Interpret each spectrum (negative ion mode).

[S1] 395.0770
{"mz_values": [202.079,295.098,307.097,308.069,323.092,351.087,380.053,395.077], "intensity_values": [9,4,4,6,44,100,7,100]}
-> The ion is C21H15O8-.
Peak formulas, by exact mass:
  295.098 C18H15O4-
  307.097 C19H15O4-
  323.092 C19H15O5-
  351.087 C20H15O6-
  395.077 precursor

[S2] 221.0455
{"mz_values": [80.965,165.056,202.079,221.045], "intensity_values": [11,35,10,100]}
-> The ion is C11H9O5-.
Peak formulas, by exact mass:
  165.056 C9H9O3-
  221.045 precursor

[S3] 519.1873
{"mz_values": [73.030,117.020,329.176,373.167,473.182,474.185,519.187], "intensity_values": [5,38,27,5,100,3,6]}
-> The ion is C26H31O11-.
Peak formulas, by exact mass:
  73.030 C3H5O2-
  117.020 C4H5O4-
  329.176 C20H25O4-
  373.167 C21H25O6-
  473.182 C25H29O9-
  519.187 precursor

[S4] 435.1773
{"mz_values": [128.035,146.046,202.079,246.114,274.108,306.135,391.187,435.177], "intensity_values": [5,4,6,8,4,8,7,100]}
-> Ion C21H27N2O8-, likely [M-H]- of C21H28N2O8; structure open. Likely class: Carboxylic acids and derivatives.
Peak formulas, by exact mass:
  128.035 C5H6NO3-
  146.046 C5H8NO4-
  246.114 C14H16NO3-
  274.108 C15H16NO4-
  306.135 C16H20NO5-
  391.187 C20H27N2O6-
  435.177 precursor

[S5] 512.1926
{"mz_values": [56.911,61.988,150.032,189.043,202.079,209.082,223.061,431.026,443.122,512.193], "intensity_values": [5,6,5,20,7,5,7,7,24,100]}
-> Formula only (level 4): ion C27H30NO9-; adduct uncertain.
Peak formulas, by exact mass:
  150.032 C8H6O3-•
  189.043 C10H7NO3-•
  209.082 C11H13O4-
  223.061 C11H11O5-
  443.122 C22H21NO9-•
  512.193 precursor

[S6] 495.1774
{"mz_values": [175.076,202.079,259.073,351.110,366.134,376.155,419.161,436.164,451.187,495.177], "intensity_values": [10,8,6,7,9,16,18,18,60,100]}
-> Ion C26H27N2O8-, likely [M-H]- of C26H28N2O8; structure open.
Peak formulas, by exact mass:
  175.076 C11H11O2-
  259.073 C13H11N2O4-
  351.110 C20H17NO5-•
  366.134 C21H20NO5-
  376.155 C23H22NO4-
  419.161 C24H23N2O5-
  436.164 C24H24N2O6-•
  451.187 C25H27N2O6-
  495.177 precursor

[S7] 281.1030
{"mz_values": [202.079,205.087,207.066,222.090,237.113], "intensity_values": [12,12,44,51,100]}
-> The ion is C14H17O6-.
Peak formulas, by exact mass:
  205.087 C12H13O3-
  207.066 C11H11O4-
  222.090 C12H14O4-•
  237.113 C13H17O4-

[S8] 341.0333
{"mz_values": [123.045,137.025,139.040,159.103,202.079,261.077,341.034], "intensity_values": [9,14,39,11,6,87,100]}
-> Ion C14H13O8S-, likely [M-H]- of C14H14O8S; structure open.
Peak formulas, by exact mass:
  123.045 C7H7O2-
  137.025 C7H5O3-
  139.040 C7H7O3-
  261.077 C14H13O5-
  341.034 precursor
Candidates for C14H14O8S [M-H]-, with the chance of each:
  Cc1cc(O)c(O)c(Oc2c(O)cc(C)cc2OS(=O)(=O)O)c1 (in silico) (0.05)
  Cc1cc(O)c(O)c(Oc2cc(C)cc(OS(=O)(=O)O)c2O)c1 (in silico) (0.03)
  Cc1cc(O)c(O)c(Oc2cc(C)cc(O)c2OS(=O)(=O)O)c1 (in silico) (0.03)
  not listed (0.89)

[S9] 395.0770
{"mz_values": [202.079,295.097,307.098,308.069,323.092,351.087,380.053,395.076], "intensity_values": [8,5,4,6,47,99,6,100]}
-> The ion is C21H15O8-.
Peak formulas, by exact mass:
  295.097 C18H15O4-
  307.098 C19H15O4-
  323.092 C19H15O5-
  351.087 C20H15O6-
  395.076 precursor

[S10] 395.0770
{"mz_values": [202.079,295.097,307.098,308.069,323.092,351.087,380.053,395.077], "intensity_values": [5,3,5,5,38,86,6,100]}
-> The ion is C21H15O8-.
Peak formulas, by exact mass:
  307.098 C19H15O4-
  323.092 C19H15O5-
  351.087 C20H15O6-
  395.077 precursor

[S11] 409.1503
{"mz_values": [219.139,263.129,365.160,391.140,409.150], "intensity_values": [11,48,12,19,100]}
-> The ion is C20H25O9-. Likely class: Prenol lipids.
Peak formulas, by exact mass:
  219.139 C14H19O2-
  263.129 C15H19O4-
  365.160 C19H25O7-
  391.140 C20H23O8-
  409.150 precursor

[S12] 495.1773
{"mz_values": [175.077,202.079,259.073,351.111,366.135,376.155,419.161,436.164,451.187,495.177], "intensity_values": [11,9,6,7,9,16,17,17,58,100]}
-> Ion C26H27N2O8-, likely [M-H]- of C26H28N2O8; structure open.
Peak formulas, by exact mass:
  175.077 C11H11O2-
  259.073 C13H11N2O4-
  351.111 C20H17NO5-•
  366.135 C21H20NO5-
  376.155 C23H22NO4-
  419.161 C24H23N2O5-
  436.164 C24H24N2O6-•
  451.187 C25H27N2O6-
  495.177 precursor

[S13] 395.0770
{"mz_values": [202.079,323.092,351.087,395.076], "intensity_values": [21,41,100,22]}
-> Ion C21H15O8-, likely [M-H]- of C21H16O8; structure open.
Peak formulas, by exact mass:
  323.092 C19H15O5-
  351.087 C20H15O6-
  395.076 precursor

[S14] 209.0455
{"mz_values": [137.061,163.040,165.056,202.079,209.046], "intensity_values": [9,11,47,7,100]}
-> The ion is C10H9O5-.
Peak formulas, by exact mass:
  137.061 C8H9O2-
  163.040 C9H7O3-
  165.056 C9H9O3-
  209.046 precursor

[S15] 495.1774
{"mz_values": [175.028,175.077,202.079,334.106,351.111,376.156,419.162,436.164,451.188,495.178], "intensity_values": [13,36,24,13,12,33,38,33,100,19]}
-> Ion C26H27N2O8-, likely [M-H]- of C26H28N2O8; structure open.
Peak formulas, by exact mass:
  175.028 C9H5NO3-•
  175.077 C11H11O2-
  334.106 C17H18O7-•
  351.111 C20H17NO5-•
  376.156 C23H22NO4-
  419.162 C24H23N2O5-
  436.164 C24H24N2O6-•
  451.188 C25H27N2O6-
  495.178 precursor

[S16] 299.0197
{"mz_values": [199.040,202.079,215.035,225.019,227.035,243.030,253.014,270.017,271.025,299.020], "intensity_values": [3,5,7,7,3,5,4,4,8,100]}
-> The ion is C15H7O7-.
Peak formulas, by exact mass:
  199.040 C12H7O3-
  215.035 C12H7O4-
  227.035 C13H7O4-
  243.030 C13H7O5-
  299.020 precursor

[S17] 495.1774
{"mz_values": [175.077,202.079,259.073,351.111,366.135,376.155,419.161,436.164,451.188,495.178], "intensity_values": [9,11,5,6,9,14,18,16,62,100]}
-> Ion C26H27N2O8-, likely [M-H]- of C26H28N2O8; structure open.
Peak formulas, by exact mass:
  175.077 C11H11O2-
  259.073 C13H11N2O4-
  351.111 C20H17NO5-•
  366.135 C21H20NO5-
  376.155 C23H22NO4-
  419.161 C24H23N2O5-
  436.164 C24H24N2O6-•
  451.188 C25H27N2O6-
  495.178 precursor

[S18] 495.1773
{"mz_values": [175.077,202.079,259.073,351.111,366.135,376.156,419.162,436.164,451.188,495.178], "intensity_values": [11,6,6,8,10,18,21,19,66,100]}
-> Ion C26H27N2O8-, likely [M-H]- of C26H28N2O8; structure open.
Peak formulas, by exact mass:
  175.077 C11H11O2-
  259.073 C13H11N2O4-
  351.111 C20H17NO5-•
  366.135 C21H20NO5-
  376.156 C23H22NO4-
  419.162 C24H23N2O5-
  436.164 C24H24N2O6-•
  451.188 C25H27N2O6-
  495.178 precursor

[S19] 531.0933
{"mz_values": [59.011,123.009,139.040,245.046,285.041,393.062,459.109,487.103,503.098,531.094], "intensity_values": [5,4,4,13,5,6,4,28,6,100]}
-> Ion C28H19O11-, likely [M-H]- of C28H20O11; structure open.
Peak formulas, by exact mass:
  139.040 C7H7O3-
  245.046 C13H9O5-
  285.041 C15H9O6-
  393.062 C21H13O8-
  459.109 C26H19O8-
  487.103 C27H19O9-
  503.098 C27H19O10-
  531.094 precursor

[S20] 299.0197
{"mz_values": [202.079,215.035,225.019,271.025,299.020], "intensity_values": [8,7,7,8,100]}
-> The ion is C15H7O7-.
Peak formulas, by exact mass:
  215.035 C12H7O4-
  299.020 precursor

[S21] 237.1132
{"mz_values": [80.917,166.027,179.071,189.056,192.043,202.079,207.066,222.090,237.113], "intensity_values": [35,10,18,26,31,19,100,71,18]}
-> Ion C13H17O4-, likely [M-H]- of C13H18O4; structure open.
Peak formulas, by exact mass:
  179.071 C10H11O3-
  189.056 C11H9O3-
  207.066 C11H11O4-
  222.090 C12H14O4-•
  237.113 precursor

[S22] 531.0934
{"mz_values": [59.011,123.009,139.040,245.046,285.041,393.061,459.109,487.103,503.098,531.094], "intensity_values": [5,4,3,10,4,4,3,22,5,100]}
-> Ion C28H19O11-, likely [M-H]- of C28H20O11; structure open.
Peak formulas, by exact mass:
  139.040 C7H7O3-
  245.046 C13H9O5-
  285.041 C15H9O6-
  393.061 C21H13O8-
  459.109 C26H19O8-
  487.103 C27H19O9-
  503.098 C27H19O10-
  531.094 precursor

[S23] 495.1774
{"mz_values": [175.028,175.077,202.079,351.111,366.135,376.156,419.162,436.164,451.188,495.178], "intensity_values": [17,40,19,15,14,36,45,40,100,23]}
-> Ion C26H27N2O8-, likely [M-H]- of C26H28N2O8; structure open.
Peak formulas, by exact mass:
  175.028 C9H5NO3-•
  175.077 C11H11O2-
  351.111 C20H17NO5-•
  366.135 C21H20NO5-
  376.156 C23H22NO4-
  419.162 C24H23N2O5-
  436.164 C24H24N2O6-•
  451.188 C25H27N2O6-
  495.178 precursor

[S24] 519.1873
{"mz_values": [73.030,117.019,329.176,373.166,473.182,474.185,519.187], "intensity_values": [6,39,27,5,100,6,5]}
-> The ion is C26H31O11-.
Peak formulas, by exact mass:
  73.030 C3H5O2-
  117.019 C4H5O4-
  329.176 C20H25O4-
  373.166 C21H25O6-
  473.182 C25H29O9-
  519.187 precursor

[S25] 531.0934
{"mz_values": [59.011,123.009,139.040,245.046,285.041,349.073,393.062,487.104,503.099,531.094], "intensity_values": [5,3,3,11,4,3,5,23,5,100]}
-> Ion C28H19O11-, likely [M-H]- of C28H20O11; structure open.
Peak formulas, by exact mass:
  139.040 C7H7O3-
  245.046 C13H9O5-
  285.041 C15H9O6-
  393.062 C21H13O8-
  487.104 C27H19O9-
  503.099 C27H19O10-
  531.094 precursor

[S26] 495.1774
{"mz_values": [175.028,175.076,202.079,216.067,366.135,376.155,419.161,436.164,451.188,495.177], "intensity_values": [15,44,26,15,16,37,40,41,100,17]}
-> Ion C26H27N2O8-, likely [M-H]- of C26H28N2O8; structure open.
Peak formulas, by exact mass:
  175.028 C9H5NO3-•
  175.076 C11H11O2-
  216.067 C12H10NO3-
  366.135 C21H20NO5-
  376.155 C23H22NO4-
  419.161 C24H23N2O5-
  436.164 C24H24N2O6-•
  451.188 C25H27N2O6-
  495.177 precursor

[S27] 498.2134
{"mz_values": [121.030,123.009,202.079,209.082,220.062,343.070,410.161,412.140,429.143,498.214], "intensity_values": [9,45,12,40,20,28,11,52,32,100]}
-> Best ion formula, uncertain: C27H32NO8-.
Peak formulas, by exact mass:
  121.030 C7H5O2-
  209.082 C11H13O4-
  220.062 C11H10NO4-
  343.070 C17H13NO7-•
  410.161 C23H24NO6-
  412.140 C22H22NO7-
  429.143 C22H23NO8-•
  498.214 precursor
Candidates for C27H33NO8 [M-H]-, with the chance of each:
  COC(=O)C1C(=O)C2=C(CC1C)NC(C)=C(C(=O)OC1CCCC1)C2c1cc(OC)c(O)c(OC)c1 (0.16)
  not listed (0.84)

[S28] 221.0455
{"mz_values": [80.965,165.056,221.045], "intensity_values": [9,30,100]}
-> The ion is C11H9O5-.
Peak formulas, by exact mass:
  165.056 C9H9O3-
  221.045 precursor

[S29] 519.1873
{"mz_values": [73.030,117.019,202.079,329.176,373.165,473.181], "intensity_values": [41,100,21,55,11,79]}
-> The ion is C26H31O11-.
Peak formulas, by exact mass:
  73.030 C3H5O2-
  117.019 C4H5O4-
  329.176 C20H25O4-
  373.165 C21H25O6-
  473.181 C25H29O9-

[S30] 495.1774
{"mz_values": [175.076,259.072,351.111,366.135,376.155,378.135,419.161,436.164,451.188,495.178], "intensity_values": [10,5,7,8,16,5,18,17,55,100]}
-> Ion C26H27N2O8-, likely [M-H]- of C26H28N2O8; structure open.
Peak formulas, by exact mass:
  175.076 C11H11O2-
  259.072 C13H11N2O4-
  351.111 C20H17NO5-•
  366.135 C21H20NO5-
  376.155 C23H22NO4-
  378.135 C22H20NO5-
  419.161 C24H23N2O5-
  436.164 C24H24N2O6-•
  451.188 C25H27N2O6-
  495.178 precursor

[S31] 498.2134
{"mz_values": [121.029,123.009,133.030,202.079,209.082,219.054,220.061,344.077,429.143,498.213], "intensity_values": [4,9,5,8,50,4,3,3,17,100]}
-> Ion C27H32NO8-; neutral C27H33NO8, RDBE 12; structure open.
Peak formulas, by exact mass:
  121.029 C7H5O2-
  133.030 C8H5O2-
  209.082 C11H13O4-
  220.061 C11H10NO4-
  344.077 C17H14NO7-
  429.143 C22H23NO8-•
  498.213 precursor

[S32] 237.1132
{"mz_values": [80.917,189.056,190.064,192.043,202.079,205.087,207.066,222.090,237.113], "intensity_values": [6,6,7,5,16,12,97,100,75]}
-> The ion is C13H17O4-.
Peak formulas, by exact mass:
  189.056 C11H9O3-
  205.087 C12H13O3-
  207.066 C11H11O4-
  222.090 C12H14O4-•
  237.113 precursor

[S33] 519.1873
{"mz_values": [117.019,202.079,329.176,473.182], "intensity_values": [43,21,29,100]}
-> The ion is C26H31O11-.
Peak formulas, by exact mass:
  117.019 C4H5O4-
  329.176 C20H25O4-
  473.182 C25H29O9-

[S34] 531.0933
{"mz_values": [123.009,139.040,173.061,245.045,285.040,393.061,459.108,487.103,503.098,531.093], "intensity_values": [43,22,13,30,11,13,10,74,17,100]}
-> Ion C28H19O11-, likely [M-H]- of C28H20O11; structure open.
Peak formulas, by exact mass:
  139.040 C7H7O3-
  173.061 C11H9O2-
  245.045 C13H9O5-
  285.040 C15H9O6-
  393.061 C21H13O8-
  459.108 C26H19O8-
  487.103 C27H19O9-
  503.098 C27H19O10-
  531.093 precursor

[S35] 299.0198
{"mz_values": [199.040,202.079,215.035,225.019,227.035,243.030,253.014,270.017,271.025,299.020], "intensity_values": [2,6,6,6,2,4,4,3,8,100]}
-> The ion is C15H7O7-.
Peak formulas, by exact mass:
  199.040 C12H7O3-
  215.035 C12H7O4-
  227.035 C13H7O4-
  243.030 C13H7O5-
  299.020 precursor

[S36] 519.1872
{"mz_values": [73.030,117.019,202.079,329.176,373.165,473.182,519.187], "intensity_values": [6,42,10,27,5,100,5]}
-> The ion is C26H31O11-.
Peak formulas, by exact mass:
  73.030 C3H5O2-
  117.019 C4H5O4-
  329.176 C20H25O4-
  373.165 C21H25O6-
  473.182 C25H29O9-
  519.187 precursor

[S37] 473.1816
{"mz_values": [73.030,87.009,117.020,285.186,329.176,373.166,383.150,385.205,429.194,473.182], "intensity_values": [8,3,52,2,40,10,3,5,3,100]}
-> The ion is C25H29O9-.
Peak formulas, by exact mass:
  73.030 C3H5O2-
  87.009 C3H3O3-
  117.020 C4H5O4-
  285.186 C19H25O2-
  329.176 C20H25O4-
  373.166 C21H25O6-
  383.150 C22H23O6-
  473.182 precursor

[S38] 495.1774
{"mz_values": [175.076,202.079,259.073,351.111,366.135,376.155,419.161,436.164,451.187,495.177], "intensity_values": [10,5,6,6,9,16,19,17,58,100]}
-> Ion C26H27N2O8-, likely [M-H]- of C26H28N2O8; structure open.
Peak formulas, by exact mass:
  175.076 C11H11O2-
  259.073 C13H11N2O4-
  351.111 C20H17NO5-•
  366.135 C21H20NO5-
  376.155 C23H22NO4-
  419.161 C24H23N2O5-
  436.164 C24H24N2O6-•
  451.187 C25H27N2O6-
  495.177 precursor
